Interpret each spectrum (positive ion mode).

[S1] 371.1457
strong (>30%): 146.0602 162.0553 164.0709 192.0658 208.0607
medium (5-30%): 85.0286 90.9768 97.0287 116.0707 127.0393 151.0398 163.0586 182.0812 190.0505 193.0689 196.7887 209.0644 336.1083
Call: C16H23N2O8+; most likely C16H19NO8 as [M+NH4]+. No structure assigned. Estimated probability 0.97. Retention 84 s.
Annotated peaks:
- m/z 85.0286 C4H5O2+
- m/z 97.0287 C5H5O2+
- m/z 116.0707 C5H10NO2+
- m/z 127.0393 C6H7O3+
- m/z 146.0602 C9H8NO+
- m/z 151.0398 C8H7O3+
- m/z 162.0553 C9H8NO2+
- m/z 164.0709 C9H10NO2+
- m/z 182.0812 C9H12NO3+
- m/z 190.0505 C10H8NO3+
- m/z 192.0658 C10H10NO3+
- m/z 208.0607 C10H10NO4+
- m/z 336.1083 C16H18NO7+ (H2O + NH3 lost)

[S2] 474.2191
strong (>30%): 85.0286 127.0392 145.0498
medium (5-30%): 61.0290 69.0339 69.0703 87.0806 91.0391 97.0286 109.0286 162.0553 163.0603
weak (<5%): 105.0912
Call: C18H36NO13+; most likely C18H32O13 as [M+NH4]+. No structure assigned. Class: Fatty Acyls. Estimated probability 0.98. Retention 84 s.
Annotated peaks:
- m/z 61.0290 C2H5O2+
- m/z 69.0339 C4H5O+
- m/z 69.0703 C5H9+
- m/z 85.0286 C4H5O2+
- m/z 87.0806 C5H11O+
- m/z 91.0391 C3H7O3+
- m/z 97.0286 C5H5O2+
- m/z 105.0912 C5H13O2+
- m/z 109.0286 C6H5O2+
- m/z 127.0392 C6H7O3+
- m/z 145.0498 C6H9O4+
- m/z 162.0553 C9H8NO2+
- m/z 163.0603 C6H11O5+

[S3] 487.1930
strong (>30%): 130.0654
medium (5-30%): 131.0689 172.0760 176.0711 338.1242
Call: C21H31N2O11+; most likely C21H27NO11 as [M+NH4]+. No structure assigned. Estimated probability 0.98. Retention 87 s.
Annotated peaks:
- m/z 130.0654 C9H8N+
- m/z 172.0760 C11H10NO+
- m/z 176.0711 C10H10NO2+
- m/z 338.1242 C16H20NO7+

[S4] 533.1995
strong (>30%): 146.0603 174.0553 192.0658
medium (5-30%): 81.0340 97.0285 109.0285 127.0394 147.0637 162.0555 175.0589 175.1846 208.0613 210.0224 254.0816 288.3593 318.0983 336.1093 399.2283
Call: C22H33N2O13+; most likely C22H29NO13 as [M+NH4]+. No structure assigned. Estimated probability 0.97. Retention 88 s.
Annotated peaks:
- m/z 81.0340 C5H5O+
- m/z 97.0285 C5H5O2+
- m/z 109.0285 C6H5O2+
- m/z 127.0394 C6H7O3+
- m/z 146.0603 C9H8NO+
- m/z 162.0555 C9H8NO2+
- m/z 174.0553 C10H8NO2+
- m/z 192.0658 C10H10NO3+
- m/z 208.0613 C10H10NO4+
- m/z 254.0816 C15H12NO3+
- m/z 336.1093 C16H18NO7+

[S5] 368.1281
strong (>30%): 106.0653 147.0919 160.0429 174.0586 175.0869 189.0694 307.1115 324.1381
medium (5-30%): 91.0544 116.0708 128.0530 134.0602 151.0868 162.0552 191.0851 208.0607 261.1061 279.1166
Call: C16H22N3O5S+; most likely C16H21N3O5S as [M+H]+. No structure assigned. Class: Carboxylic acids and derivatives. Estimated probability 0.95. Retention 90 s.
Structure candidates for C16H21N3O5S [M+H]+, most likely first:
- CC1(C)SC(C(NC(=O)C(N)c2ccccc2)C(=O)O)NC1C(=O)O, p=51%
- something else, p=49%
Annotated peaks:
- m/z 91.0544 C7H7+
- m/z 106.0653 C7H8N+
- m/z 116.0708 C5H10NO2+
- m/z 128.0530 C6H10NS+
- m/z 134.0602 C8H8NO+
- m/z 147.0919 C9H11N2+
- m/z 151.0868 C8H11N2O+
- m/z 160.0429 C6H10NO2S+
- m/z 162.0552 C9H8NO2+
- m/z 174.0586 C7H12NO2S+
- m/z 175.0869 C10H11N2O+
- m/z 208.0607 C10H10NO4+
- m/z 261.1061 C14H17N2OS+
- m/z 279.1166 C14H19N2O2S+ (C2H3NO3 lost)
- m/z 307.1115 C15H19N2O3S+ (CH3NO2 lost)
- m/z 324.1381 C15H22N3O3S+ (CO2 lost)

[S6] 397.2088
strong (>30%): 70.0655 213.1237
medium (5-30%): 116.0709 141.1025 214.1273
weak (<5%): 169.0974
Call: C18H29N4O6+; most likely C18H28N4O6 as [M+H]+. No structure assigned. Class: Polypeptides. Estimated probability 1.00. Retention 90 s.
Structure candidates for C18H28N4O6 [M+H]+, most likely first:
- CC(=O)NC(C)C(=O)NC(C)C(=O)N1CCCC1C(=O)N1CCCC1C(=O)O (in silico), p=13%
- something else, p=87%
Annotated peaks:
- m/z 70.0655 C4H8N+
- m/z 116.0709 C5H10NO2+
- m/z 141.1025 C7H13N2O+
- m/z 169.0974 C8H13N2O2+
- m/z 213.1237 C10H17N2O3+

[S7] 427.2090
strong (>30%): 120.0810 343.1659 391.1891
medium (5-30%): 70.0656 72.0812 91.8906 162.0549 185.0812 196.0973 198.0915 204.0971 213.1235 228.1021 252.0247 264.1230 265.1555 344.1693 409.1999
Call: C20H31N2O8+; most likely C20H30N2O8 as [M+H]+. No structure assigned. Class: Carboxylic acids and derivatives. Estimated probability 0.94. Retention 90 s.
Structure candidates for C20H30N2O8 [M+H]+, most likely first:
- CC(C)C(NC(=O)C(Cc1ccccc1)NCC(=O)C(O)C(O)C(O)CO)C(=O)O (in silico), p=13%
- something else, p=87%
Annotated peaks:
- m/z 70.0656 C4H8N+
- m/z 72.0812 C4H10N+
- m/z 120.0810 C8H10N+
- m/z 162.0549 C9H8NO2+
- m/z 185.0812 C9H13O4+
- m/z 196.0973 C10H14NO3+
- m/z 198.0915 C13H12NO+
- m/z 213.1235 C10H17N2O3+
- m/z 228.1021 C14H14NO2+
- m/z 264.1230 C14H18NO4+
- m/z 265.1555 C14H21N2O3+
- m/z 343.1659 C19H23N2O4+ (CH8O4 lost)

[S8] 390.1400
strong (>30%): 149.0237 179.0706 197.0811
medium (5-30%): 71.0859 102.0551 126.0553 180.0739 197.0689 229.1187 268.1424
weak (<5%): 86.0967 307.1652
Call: C16H24NO10+; most likely C16H20O10 as [M+NH4]+. No structure assigned. Class: Organooxygen compounds. Estimated probability 0.99. Retention 93 s.
Annotated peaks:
- m/z 71.0859 C5H11+
- m/z 149.0237 C8H5O3+
- m/z 179.0706 C10H11O3+
- m/z 197.0689 C9H11NO4+•
- m/z 197.0811 C10H13O4+

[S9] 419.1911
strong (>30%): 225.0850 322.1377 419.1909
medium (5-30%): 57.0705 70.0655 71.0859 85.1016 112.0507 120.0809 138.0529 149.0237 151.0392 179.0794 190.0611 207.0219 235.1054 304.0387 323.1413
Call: C18H28N4NaO6+; most likely C18H28N4O6 as [M+Na]+. No structure assigned. Class: Polypeptides. Estimated probability 0.96. Retention 95 s.
Annotated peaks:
- m/z 57.0705 C4H9+
- m/z 70.0655 C4H8N+
- m/z 71.0859 C5H11+
- m/z 85.1016 C6H13+
- m/z 112.0507 C4H6N3O+
- m/z 120.0809 C8H10N+
- m/z 138.0529 C5H9NNaO2+
- m/z 149.0237 C8H5O3+
- m/z 151.0392 C8H7O3+
- m/z 179.0794 C7H12N2NaO2+
- m/z 190.0611 C9H8N3O2+
- m/z 225.0850 C8H14N2NaO4+
- m/z 235.1054 C10H16N2NaO3+
- m/z 322.1377 C13H21N3NaO5+ (C5H7NO lost)
- m/z 419.1909 precursor

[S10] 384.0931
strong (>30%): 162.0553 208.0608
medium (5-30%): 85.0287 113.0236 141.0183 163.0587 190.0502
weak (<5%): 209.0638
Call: C16H18NO10+; most likely C16H17NO10 as [M+H]+. No structure assigned. Class: Organooxygen compounds. Estimated probability 0.97. Retention 96 s.
Annotated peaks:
- m/z 85.0287 C4H5O2+
- m/z 113.0236 C5H5O3+
- m/z 141.0183 C6H5O4+
- m/z 162.0553 C9H8NO2+
- m/z 190.0502 C10H8NO3+
- m/z 208.0608 C10H10NO4+

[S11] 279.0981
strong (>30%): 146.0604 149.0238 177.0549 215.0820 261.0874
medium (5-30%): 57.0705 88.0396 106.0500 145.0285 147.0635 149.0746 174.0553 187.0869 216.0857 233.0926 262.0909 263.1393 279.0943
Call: C13H15N2O5+; most likely C13H14N2O5 as [M+H]+. No structure assigned. Class: Carboxylic acids and derivatives. Estimated probability 0.99. Retention 96 s.
Structure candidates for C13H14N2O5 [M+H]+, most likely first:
- O=C(Cc1c[nH]c2cc(O)ccc12)NC(CO)C(=O)O (in silico), p=6%
- O=C(Cc1c[nH]c2ccc(O)cc12)NC(CO)C(=O)O (in silico), p=4%
- something else, p=90%
Annotated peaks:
- m/z 57.0705 C4H9+
- m/z 88.0396 C3H6NO2+
- m/z 106.0500 C3H8NO3+
- m/z 145.0285 C9H5O2+
- m/z 146.0604 C9H8NO+
- m/z 149.0238 C8H5O3+
- m/z 174.0553 C10H8NO2+
- m/z 177.0549 C10H9O3+
- m/z 187.0869 C11H11N2O+ (C2H4O4 lost)
- m/z 215.0820 C12H11N2O2+ (CH2O2 + H2O lost)
- m/z 233.0926 C12H13N2O3+ (CH2O2 lost)
- m/z 261.0874 C13H13N2O4+ (H2O lost)

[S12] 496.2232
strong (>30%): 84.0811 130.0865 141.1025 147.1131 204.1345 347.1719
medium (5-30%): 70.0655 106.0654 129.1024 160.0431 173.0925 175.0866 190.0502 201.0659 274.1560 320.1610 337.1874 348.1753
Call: C22H34N5O6S+; most likely C22H33N5O6S as [M+H]+. No structure assigned. Estimated probability 0.99. Retention 100 s.
Structure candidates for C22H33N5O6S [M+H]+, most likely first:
- CC1(C)SC(C(NC(=O)C(N)c2ccccc2)C(=O)NCCCCC(N)C(=O)O)NC1C(=O)O (in silico), p=22%
- something else, p=78%
Annotated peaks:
- m/z 70.0655 C4H8N+
- m/z 84.0811 C5H10N+
- m/z 106.0654 C7H8N+
- m/z 129.1024 C6H13N2O+
- m/z 130.0865 C6H12NO2+
- m/z 141.1025 C7H13N2O+
- m/z 147.1131 C6H15N2O2+
- m/z 160.0431 C6H10NO2S+
- m/z 173.0925 C7H13N2O3+
- m/z 175.0866 C10H11N2O+
- m/z 190.0502 C10H8NO3+
- m/z 204.1345 C8H18N3O3+
- m/z 274.1560 C15H20N3O2+
- m/z 320.1610 C16H22N3O4+
- m/z 337.1874 C16H25N4O4+
- m/z 347.1719 C17H23N4O4+

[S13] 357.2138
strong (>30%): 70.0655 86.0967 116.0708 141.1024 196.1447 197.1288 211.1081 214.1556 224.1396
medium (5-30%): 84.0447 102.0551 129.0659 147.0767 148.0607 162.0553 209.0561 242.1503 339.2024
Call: C16H29N4O5+; most likely C16H28N4O5 as [M+H]+. No structure assigned. Class: Carboxylic acids and derivatives. Estimated probability 0.99. Retention 102 s.
Structure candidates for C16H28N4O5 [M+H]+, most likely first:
- Gln-Leu-Pro, CC(C)CC(NC(=O)C(N)CCC(N)=O)C(=O)N1CCCC1C(=O)O, p=8%
- Gln-Ile-Pro, CCC(C)C(NC(=O)C(N)CCC(N)=O)C(=O)N1CCCC1C(=O)O, p=6%
- something else, p=86%
Annotated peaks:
- m/z 70.0655 C4H8N+
- m/z 84.0447 C4H6NO+
- m/z 86.0967 C5H12N+
- m/z 102.0551 C4H8NO2+
- m/z 116.0708 C5H10NO2+
- m/z 129.0659 C5H9N2O2+
- m/z 141.1024 C7H13N2O+
- m/z 147.0767 C5H11N2O3+
- m/z 148.0607 C5H10NO4+
- m/z 162.0553 C9H8NO2+
- m/z 196.1447 C10H18N3O+
- m/z 197.1288 C10H17N2O2+
- m/z 211.1081 C10H15N2O3+
- m/z 214.1556 C10H20N3O2+
- m/z 224.1396 C11H18N3O2+
- m/z 242.1503 C11H20N3O3+
- m/z 339.2024 C16H27N4O4+ (H2O lost)

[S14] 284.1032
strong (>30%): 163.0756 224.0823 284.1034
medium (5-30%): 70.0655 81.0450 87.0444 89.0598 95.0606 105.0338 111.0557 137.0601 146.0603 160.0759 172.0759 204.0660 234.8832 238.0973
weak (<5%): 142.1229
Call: Precursor ion composition C15H14N3O3+; no structure assigned. Retention 103 s.
Annotated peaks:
- m/z 70.0655 C4H8N+
- m/z 81.0450 C4H5N2+
- m/z 87.0444 C4H7O2+
- m/z 95.0606 C5H7N2+
- m/z 105.0338 C7H5O+
- m/z 111.0557 C5H7N2O+
- m/z 137.0601 C8H9O2+
- m/z 146.0603 C9H8NO+
- m/z 160.0759 C10H10NO+
- m/z 163.0756 C10H11O2+
- m/z 172.0759 C11H10NO+
- m/z 204.0660 C11H10NO3+ (C4H4N2 lost)
- m/z 224.0823 C13H10N3O+ (C2H4O2 lost)
- m/z 238.0973 C14H12N3O+ (CH2O2 lost)
- m/z 284.1034 precursor

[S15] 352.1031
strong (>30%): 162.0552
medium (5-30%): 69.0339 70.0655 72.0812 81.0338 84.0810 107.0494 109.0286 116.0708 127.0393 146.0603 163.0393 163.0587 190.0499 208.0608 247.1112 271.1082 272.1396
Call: Composition C16H18NO8+; not identified further. This ion alone may not settle the call. Estimated probability 0.98. Retention 103 s.
Annotated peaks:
- m/z 69.0339 C4H5O+
- m/z 70.0655 C4H8N+
- m/z 72.0812 C4H10N+
- m/z 81.0338 C5H5O+
- m/z 84.0810 C5H10N+
- m/z 107.0494 C7H7O+
- m/z 109.0286 C6H5O2+
- m/z 116.0708 C5H10NO2+
- m/z 127.0393 C6H7O3+
- m/z 146.0603 C9H8NO+
- m/z 162.0552 C9H8NO2+
- m/z 163.0393 C9H7O3+
- m/z 190.0499 C10H8NO3+
- m/z 208.0608 C10H10NO4+

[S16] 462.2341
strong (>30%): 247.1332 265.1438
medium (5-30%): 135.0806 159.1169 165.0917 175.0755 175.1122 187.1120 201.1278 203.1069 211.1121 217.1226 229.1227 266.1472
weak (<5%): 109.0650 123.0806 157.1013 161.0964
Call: C21H36NO10+; most likely C21H32O10 as [M+NH4]+. No structure assigned. Class: Prenol lipids. Estimated probability 0.99. Retention 105 s.
Structure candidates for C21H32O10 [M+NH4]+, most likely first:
- dihydrophaseic acid 4-O-glucoside, CC(C=CC1(O)C2(C)COC1(C)CC(OC1OC(CO)C(O)C(O)C1O)C2)=CC(=O)O, p=28%
- CC1C2(OC3OC(CO)C(O)C(O)C3O)CC34CC(=O)OC3(CC(O)C4C)C1(C)CO2, p=5%
- something else, p=67%
Annotated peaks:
- m/z 109.0650 C7H9O+
- m/z 123.0806 C8H11O+
- m/z 135.0806 C9H11O+
- m/z 157.1013 C12H13+
- m/z 159.1169 C12H15+
- m/z 161.0964 C11H13O+
- m/z 165.0917 C10H13O2+
- m/z 175.0755 C11H11O2+
- m/z 175.1122 C12H15O+
- m/z 187.1120 C13H15O+
- m/z 201.1278 C14H17O+
- m/z 203.1069 C13H15O2+
- m/z 211.1121 C15H15O+
- m/z 217.1226 C14H17O2+
- m/z 229.1227 C15H17O2+
- m/z 247.1332 C15H19O3+
- m/z 265.1438 C15H21O4+

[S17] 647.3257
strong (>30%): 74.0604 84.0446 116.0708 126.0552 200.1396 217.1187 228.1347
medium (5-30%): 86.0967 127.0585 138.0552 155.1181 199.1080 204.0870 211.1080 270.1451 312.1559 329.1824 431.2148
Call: C27H47N6O12+; most likely C27H46N6O12 as [M+H]+. No structure assigned. Class: Carboxylic acids and derivatives. Estimated probability 1.00. Retention 107 s.
Structure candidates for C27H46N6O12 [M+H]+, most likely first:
- CC(=O)NC1C(NC(=O)CC(N)C(=O)NC(CC(C)C)C(=O)NC(C(=O)N2CCCC2C(=O)O)C(C)O)OC(CO)C(O)C1O (in silico), p=9%
- CC(=O)NC1C(OC(C)C(NC(=O)C(CC(C)C)NC(=O)C(N)CC(N)=O)C(=O)N2CCCC2C(=O)O)OC(CO)C(O)C1O (in silico), p=3%
- something else, p=88%
Annotated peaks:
- m/z 74.0604 C3H8NO+
- m/z 84.0446 C4H6NO+
- m/z 86.0967 C5H12N+
- m/z 116.0708 C5H10NO2+
- m/z 126.0552 C6H8NO2+
- m/z 138.0552 C7H8NO2+
- m/z 155.1181 C8H15N2O+
- m/z 199.1080 C9H15N2O3+
- m/z 200.1396 C9H18N3O2+
- m/z 204.0870 C8H14NO5+
- m/z 211.1080 C10H15N2O3+
- m/z 217.1187 C9H17N2O4+
- m/z 228.1347 C10H18N3O3+
- m/z 270.1451 C12H20N3O4+
- m/z 312.1559 C14H22N3O5+
- m/z 329.1824 C14H25N4O5+
- m/z 431.2148 C18H31N4O8+

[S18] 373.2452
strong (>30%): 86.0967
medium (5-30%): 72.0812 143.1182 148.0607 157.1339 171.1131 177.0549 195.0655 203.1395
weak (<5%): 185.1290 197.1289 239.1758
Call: C17H33N4O5+; most likely C17H32N4O5 as [M+H]+. No structure assigned. Estimated probability 0.94. Retention 112 s.
Structure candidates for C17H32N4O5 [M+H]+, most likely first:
- CCC(C)C(NC(=O)CN)C(=O)NC(CC(C)C)C(=O)NC(C)C(=O)O, p=7%
- CCC(C)C(NC(=O)C(C)NC(=O)C(NC(=O)CN)C(C)CC)C(=O)O (in silico), p=5%
- something else, p=88%
Annotated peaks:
- m/z 72.0812 C4H10N+
- m/z 86.0967 C5H12N+
- m/z 143.1182 C7H15N2O+
- m/z 148.0607 C5H10NO4+
- m/z 157.1339 C8H17N2O+
- m/z 171.1131 C8H15N2O2+
- m/z 177.0549 C10H9O3+
- m/z 185.1290 C9H17N2O2+
- m/z 195.0655 C10H11O4+
- m/z 197.1289 C10H17N2O2+
- m/z 203.1395 C9H19N2O3+
- m/z 239.1758 C13H23N2O2+

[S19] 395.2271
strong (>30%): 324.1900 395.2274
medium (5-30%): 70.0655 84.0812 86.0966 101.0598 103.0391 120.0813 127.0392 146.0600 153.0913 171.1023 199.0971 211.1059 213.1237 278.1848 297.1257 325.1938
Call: C17H32N4NaO5+; most likely C17H32N4O5 as [M+Na]+. No structure assigned. This ion alone may not settle the call. Estimated probability 0.92. Retention 112 s.
Annotated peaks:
- m/z 70.0655 C4H8N+
- m/z 84.0812 C5H10N+
- m/z 86.0966 C5H12N+
- m/z 101.0598 C5H9O2+
- m/z 103.0391 C4H7O3+
- m/z 120.0813 C8H10N+
- m/z 127.0392 C6H7O3+
- m/z 146.0600 C9H8NO+
- m/z 153.0913 C9H13O2+
- m/z 171.1023 C9H15O3+
- m/z 199.0971 C10H15O4+
- m/z 211.1059 C8H16N2NaO3+
- m/z 213.1237 C10H17N2O3+
- m/z 278.1848 C13H25N3NaO2+
- m/z 324.1900 C14H27N3NaO4+ (C3H5NO lost)
- m/z 395.2274 precursor

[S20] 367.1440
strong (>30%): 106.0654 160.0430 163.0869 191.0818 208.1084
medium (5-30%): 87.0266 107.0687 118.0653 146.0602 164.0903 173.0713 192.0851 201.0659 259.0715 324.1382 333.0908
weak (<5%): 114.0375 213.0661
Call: C16H23N4O4S+; most likely C16H22N4O4S as [M+H]+. No structure assigned. Estimated probability 0.96. Retention 115 s.
Annotated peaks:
- m/z 87.0266 C4H7S+
- m/z 106.0654 C7H8N+
- m/z 114.0375 C5H8NS+
- m/z 118.0653 C8H8N+
- m/z 146.0602 C9H8NO+
- m/z 160.0430 C6H10NO2S+
- m/z 163.0869 C9H11N2O+
- m/z 173.0713 C10H9N2O+
- m/z 191.0818 C10H11N2O2+
- m/z 208.1084 C10H14N3O2+
- m/z 259.0715 C13H11N2O4+
- m/z 324.1382 C15H22N3O3S+ (HNCO lost)

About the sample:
Species: Mus musculus
Instrument: Q Exactive
Material: feces
Method: C18 positive mode DDA Q Exactive
Dataset: Maternal Infant Mouse Antibiotics
